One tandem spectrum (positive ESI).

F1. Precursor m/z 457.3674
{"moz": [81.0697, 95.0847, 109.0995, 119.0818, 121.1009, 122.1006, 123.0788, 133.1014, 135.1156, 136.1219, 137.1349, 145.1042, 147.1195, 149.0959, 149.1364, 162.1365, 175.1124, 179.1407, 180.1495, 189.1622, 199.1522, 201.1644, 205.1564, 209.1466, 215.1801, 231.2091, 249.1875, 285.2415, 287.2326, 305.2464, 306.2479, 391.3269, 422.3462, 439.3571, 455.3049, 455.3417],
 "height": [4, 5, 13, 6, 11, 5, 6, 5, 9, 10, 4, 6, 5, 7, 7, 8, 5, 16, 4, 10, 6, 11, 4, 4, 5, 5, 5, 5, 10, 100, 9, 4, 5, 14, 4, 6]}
Ion formula C30H49O3+; adduct and structure open. tR 248 s.
Assigned peaks: 81.0697 C6H9+ | 95.0847 C7H11+ | 121.1009 C9H13+ | 133.1014 C10H13+ | 135.1156 C10H15+ | 149.0959 C10H13O+ | 189.1622 C14H21+ | 201.1644 C15H21+ | 215.1801 C16H23+ | 231.2091 C17H27+ | 285.2415 C17H33O3+ loss of C13H16 | 305.2464 C20H33O2+ loss of C10H16O | 439.3571 C30H47O2+ loss of H2O
Chance of each structure for C30H48O3 [M+H]+: Bryonolic acid, CC1(C(=O)O)CCC2(C)CCC3(C)C4=C(CCC3(C)C2C1)C1(C)CCC(O)C(C)(C)C1CC4, p=0.08 | Sandosapogenol, CC1(C)CC(O)C2(C)CCC3(C)C(=CCC4C5(C)CCC(O)C(C)(C=O)C5CCC43C)C2C1, p=0.05 | Soyasapogenol E, CC1(C)CC(=O)C2(C)CCC3(C)C(=CCC4C5(C)CCC(O)C(C)(CO)C5CCC43C)C2C1, p=0.03 | not listed, p=0.84

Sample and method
Sample origin: Homo sapiens
MS platform: maXis
This injection: extract: methanol-water (1:1); method: reverse phase C18, ESI positive, maXis II; material: feces; clinical group: healthy
Dataset: twin study
MassIVE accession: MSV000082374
